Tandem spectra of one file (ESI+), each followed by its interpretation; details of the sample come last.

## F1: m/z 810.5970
175.0337 35
184.0739 999 C5H15NO4P+
185.0750 49
208.8934 30
472.9147 34
509.2015 45
623.4664 32
671.4935 36
749.6757 36
806.5624 40
807.5807 66
808.4897 246
808.5728 30
810.6074 256 C46H85NO8P+ precursor
PC 38:4, C46H84NO8P, [M+H]+; phosphatidylcholine by its class-specific fragments. RT = 446 s

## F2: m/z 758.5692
104.1088 15
134.0908 14
184.0734 999 C5H15NO4P+
185.0799 38
282.8293 12
365.1783 12
456.1585 11
481.2166 12
496.3379 16
566.0947 11
566.6567 12
596.9861 12
732.6034 13
758.5703 457 C42H81NO8P+ precursor
Fragments are those of a phosphatidylcholine. Mass fits PC 34:2, C42H80NO8P, as [M+H]+. Sum composition; the individual chains are not resolved. RT = 291 s

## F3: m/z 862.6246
252.2672 57 C17H34N+
264.2686 753 C18H34N+
265.2713 171
282.2800 92 C18H36NO+
502.4954 102 C34H64NO+
503.4973 65
520.5091 999 C34H66NO2+
521.5134 320
522.5174 73
538.5220 216
539.5251 86
844.6152 332 C46H86NO12+ (loss of H2O)
845.6144 177
846.6282 54
[M+H]+ of Hex2Cer 18:1;O2/16:0, C46H87NO13; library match, given at the level the spectrum supports. RT = 365 s

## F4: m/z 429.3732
149.0962 27 C10H13O+
163.1115 96 C11H15O+
165.0909 430 C10H13O2+
166.0947 45
175.1117 35 C12H15O+
177.0900 38 C11H13O2+
191.1078 45
205.1229 66 C13H17O2+
219.1380 48 C14H19O2+
247.1694 21 C16H23O2+ (loss of C13H26)
261.1844 22 C17H25O2+ (loss of C12H24)
289.2166 29 C19H29O2+ (loss of C10H20)
303.2346 22
429.3736 999 C29H49O2+ precursor
Ion formula C29H49O2+; adduct and structure open. Likely class: Prenol lipids. RT = 392 s

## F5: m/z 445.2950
121.1029 43
145.0517 43
147.1153 44
157.0849 38
157.1058 44
158.1017 43
253.1953 500 C19H25+ (loss of C8H16O5)
271.1553 47
271.2061 999 C19H27O+ (loss of C8H14O4)
272.2143 68
409.2837 37
427.2827 41 C27H39O4+ (loss of H2O)
428.2927 53
445.2939 791 C27H41O5+ precursor
C27H41O5+; most likely C27H40O5 as [M+H]+. No structure assigned. RT = 273 s

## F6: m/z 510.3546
160.9074 101
184.0720 705 C9H12O4+•
193.2130 107
201.8602 113
204.9374 101
209.0879 95
232.9963 95
351.0848 98
361.0161 128
366.3140 205 C19H45NO3P+ (loss of C6H8O4)
424.1949 128
448.2320 107
508.3336 104
510.3495 999 C25H53NO7P+ precursor
lysophosphatidylcholine; LPC 17:0; C25H52NO7P; [M+H]+. RT = 270 s

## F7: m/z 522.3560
86.1001 9
104.1068 193 C5H14NO+
105.1090 10
166.0647 9
184.0732 508 C5H15NO4P+
185.0782 34
186.0854 7
258.1154 20
339.2875 16
445.2668 8
504.3486 81
505.3473 18
520.3462 7
522.3566 999 C26H53NO7P+ precursor
LPC 18:1, C26H52NO7P, [M+H]+; lysophosphatidylcholine by its class-specific fragments. Double-bond position and branching are not determined. RT = 268 s

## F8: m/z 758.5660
120.0773 48
125.0009 73
183.9035 36
184.0742 999
185.0770 37
280.1331 47 C18H18NO2+
334.1399 36
429.7271 47
527.9024 36
530.0765 54
616.0821 37
624.0684 35
756.2458 42
758.5703 506 C42H81NO8P+ precursor
PC 34:2, C42H80NO8P, [M+H]+; phosphatidylcholine by its class-specific fragments. RT = 271 s

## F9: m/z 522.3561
86.0960 9
104.1067 215 C5H14NO+
105.1093 12
125.0005 11
166.0630 12
184.0736 508 C5H15NO4P+
185.0763 42
258.1099 14
339.2877 20
340.2958 9
445.2703 7
504.3476 60
505.3453 19
522.3558 999 C26H53NO7P+ precursor
Level 3: LPC 18:1 | C26H52NO7P | [M+H]+. RT = 268 s

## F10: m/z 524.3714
104.1066 176 C5H14NO+
105.1074 6
124.9989 7
184.0731 502 C5H15NO4P+
185.0780 28
186.0790 6
258.1089 17
341.3039 16
506.3604 73 C26H53NO6P+ (loss of H2O)
507.3632 22
524.3722 999 C26H55NO7P+ precursor
Fragments are those of a lysophosphatidylcholine. Mass fits LPC 18:0, C26H54NO7P, as [M+H]+. RT = 282 s

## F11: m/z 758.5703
107.0860 11
124.9978 16
184.0732 999 C5H15NO4P+
185.0761 26
367.9841 12
586.6235 10
614.5516 19
758.5728 450 C42H81NO8P+ precursor
Level 3: PC 34:2 | C42H80NO8P | [M+H]+. Sum composition; the individual chains are not resolved. RT = 295 s

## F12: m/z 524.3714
104.1067 204 C5H14NO+
105.1099 13
124.9994 12
166.0625 8
184.0732 524 C5H15NO4P+
185.0757 42
258.1079 16
341.3071 9
447.2873 6
506.3618 73 C26H53NO6P+ (loss of H2O)
507.3628 24
508.3716 5
524.3721 999 C26H55NO7P+ precursor
LPC 18:0, C26H54NO7P, [M+H]+; lysophosphatidylcholine by its class-specific fragments. RT = 283 s

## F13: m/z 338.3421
83.0854 37 C6H11+
95.0853 40 C7H11+
97.1009 43 C7H13+
109.1009 39 C8H13+
114.0914 34 C6H12NO+
121.1011 29 C9H13+
128.1060 36 C7H14NO+
135.1182 31
149.1329 38 C11H17+ (loss of C11H27NO)
170.1540 32 C10H20NO+ (loss of C12H24)
303.3059 94
321.3163 186 C22H41O+ (loss of NH3)
322.3198 67
338.3428 999 C22H44NO+ precursor
C22H44NO+; most likely C22H43NO as [M+H]+. No structure assigned. Likely class: Fatty Acyls. RT = 355 s

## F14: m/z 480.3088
155.0098 49 C3H8O5P+
198.0531 34
216.0640 87
265.2510 36
308.2943 141 C20H38NO+ (loss of C3H9O6P)
309.3003 22
339.2898 999 C21H39O3+ (loss of C2H8NO4P)
340.2933 250
341.2925 30
419.2544 78 C21H40O6P+ (loss of C2H7NO)
420.2546 21
462.2991 207 C23H45NO6P+ (loss of H2O)
463.3027 28
480.3085 381 C23H47NO7P+ precursor
lysophosphatidylethanolamine; LPE 18:1; C23H46NO7P; [M+H]+. RT = 265 s

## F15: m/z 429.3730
149.0952 24 C10H13O+
163.1117 91 C11H15O+
165.0908 442 C10H13O2+
166.0951 41
175.1118 20 C12H15O+
177.0905 53 C11H13O2+
191.1060 58 C12H15O2+
205.1223 67 C13H17O2+
219.1373 45 C14H19O2+
233.1533 32 C15H21O2+ (loss of C14H28)
289.2175 21
401.3388 20 C27H45O2+ (loss of C2H4)
411.3653 20
429.3736 999 C29H49O2+ precursor
Ion formula C29H49O2+; adduct and structure open. RT = 392 s

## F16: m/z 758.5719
120.0811 43 C8H10N+
129.1020 27
184.0731 999 C5H15NO4P+
185.0738 68
225.1560 29
237.1230 27
355.2094 30
500.8289 29
516.6229 29
544.7648 36
568.2914 30
601.3411 32
736.3126 32
758.5721 374 C42H81NO8P+ precursor
[M+H]+ of PC 34:2, C42H80NO8P (rule-based lipid annotation). Only the total of carbons and double bonds is known. RT = 272 s

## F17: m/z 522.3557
104.1064 192 C5H14NO+
105.1091 11
124.9997 12
184.0733 573 C5H15NO4P+
185.0751 37
186.0791 7
240.0981 6
258.1108 15
339.2887 20
340.2962 7
504.3479 75
505.3472 17
522.3550 999 C26H53NO7P+ precursor
[M+H]+ of LPC 18:1, C26H52NO7P (rule-based lipid annotation). RT = 267 s

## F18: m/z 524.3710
86.0966 10
104.1066 190 C5H14NO+
105.1096 9
125.0005 9
166.0638 6
184.0733 486 C5H15NO4P+
185.0776 29
199.0407 7
258.1102 7
341.3025 16
506.3604 52 C26H53NO6P+ (loss of H2O)
507.3657 25
508.3691 5
524.3719 999 C26H55NO7P+ precursor
LPC 18:0, C26H54NO7P, [M+H]+; lysophosphatidylcholine by its class-specific fragments. RT = 284 s

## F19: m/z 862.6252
264.2688 578 C18H34N+
265.2721 104
282.2798 75 C18H36NO+
502.4973 117 C34H64NO+
503.4996 43
520.5091 999 C34H66NO2+
521.5128 326
522.5131 65
538.5199 149 C34H68NO3+
539.5280 55
682.5605 44 C40H76NO7+ (loss of C6H12O6)
844.6151 412 C46H86NO12+ (loss of H2O)
845.6183 203
846.6260 77
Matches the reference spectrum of Hex2Cer 18:1;O2/16:0: C46H87NO13, ion [M+H]+. RT = 366 s

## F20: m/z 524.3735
104.1056 19
125.0004 17 C2H6O4P+
163.0773 16
184.0736 999 C5H15NO4P+
185.0775 84
341.3142 15
414.7242 15
429.2859 15
469.3239 16
485.3426 19
506.3724 29
507.3614 19
522.3600 35
524.3731 277 C26H55NO7P+ precursor
Lipid LPC 18:0 or its isomer PC O-18:0 (C26H54NO7P, [M+H]+), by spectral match. The isomer LPC 18:0 fits about as well. RT = 278 s

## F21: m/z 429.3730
149.0957 33 C10H13O+
163.1118 99 C11H15O+
165.0909 480 C10H13O2+
166.0940 55
177.0910 51 C11H13O2+
191.1068 48 C12H15O2+
205.1223 66 C13H17O2+
219.1381 62 C14H19O2+
233.1542 32 C15H21O2+ (loss of C14H28)
247.1680 21 C16H23O2+ (loss of C13H26)
303.2327 25 C20H31O2+ (loss of C9H18)
401.3434 20
411.3612 28 C29H47O+ (loss of H2O)
429.3731 999 C29H49O2+ precursor
Ion formula C29H49O2+; adduct and structure open. RT = 394 s

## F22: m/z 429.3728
149.0956 32 C10H13O+
163.1117 92 C11H15O+
165.0909 440 C10H13O2+
166.0947 43
175.1113 23 C12H15O+
177.0907 43 C11H13O2+
191.1058 49 C12H15O2+
201.1275 23 C14H17O+
205.1211 66 C13H17O2+
219.1374 47 C14H19O2+
233.1530 28 C15H21O2+ (loss of C14H28)
401.3418 21 C27H45O2+ (loss of C2H4)
411.3599 28 C29H47O+ (loss of H2O)
429.3732 999 C29H49O2+ precursor
Ion formula C29H49O2+; adduct and structure open. Likely class: Prenol lipids. RT = 393 s

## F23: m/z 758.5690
184.0730 999 C5H15NO4P+
185.0771 65
496.3542 11
758.5693 444 C42H81NO8P+ precursor
C42H81NO8P+; most likely C42H80NO8P as [M+H]+. No structure assigned. Likely class: Glycerophospholipids. RT = 303 s

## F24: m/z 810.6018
94.0351 49
130.0560 63
184.0744 999
200.9481 52
262.2281 58
264.2680 52 C18H34N+
286.8066 54
442.9592 52
476.8168 52
536.7669 57
539.7964 60
808.4076 50
808.4922 164
810.6007 219
Lipid: PC 38:4 (C46H84NO8P, [M+H]+). Only the total of carbons and double bonds is known. RT = 445 s

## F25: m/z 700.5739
135.0820 63
252.2718 119
264.2684 999 C18H34N+
265.2739 113
282.2807 89
422.7864 84
460.3931 66
502.5063 98
520.5039 256
521.5149 97
682.5634 300 C40H76NO7+ (loss of H2O)
683.5673 326
684.5738 64
698.4907 71
Level 3: HexCer 18:1;O2/16:0 | C40H77NO8 | [M+H]+. RT = 380 s

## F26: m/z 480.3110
104.1068 38
124.9983 29
155.0095 47 C3H8O5P+
198.0547 28
216.0597 45
297.1245 28
299.1459 25
308.2955 69 C20H38NO+ (loss of C3H9O6P)
339.2895 999 C21H39O3+ (loss of C2H8NO4P)
340.2938 253
434.0308 26
462.2997 131
463.3089 46
480.3073 392 C23H47NO7P+ precursor
[M+H]+ of LPE 18:1, C23H46NO7P (rule-based lipid annotation). Double-bond position and branching are not determined. RT = 267 s

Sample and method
Source: Homo sapiens
Acquired on: maXis
Preparation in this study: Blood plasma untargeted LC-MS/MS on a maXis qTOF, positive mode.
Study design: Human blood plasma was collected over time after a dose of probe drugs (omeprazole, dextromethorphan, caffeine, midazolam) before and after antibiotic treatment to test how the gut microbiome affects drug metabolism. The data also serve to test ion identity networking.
Material: blood plasma
Time: 000 min after dosing
Method: LC-MS/MS positive mode maXis
Treatment: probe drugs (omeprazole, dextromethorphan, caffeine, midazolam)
Clinical group: before antibiotics
Title: INN - Drug Metabolism Blood
Tags: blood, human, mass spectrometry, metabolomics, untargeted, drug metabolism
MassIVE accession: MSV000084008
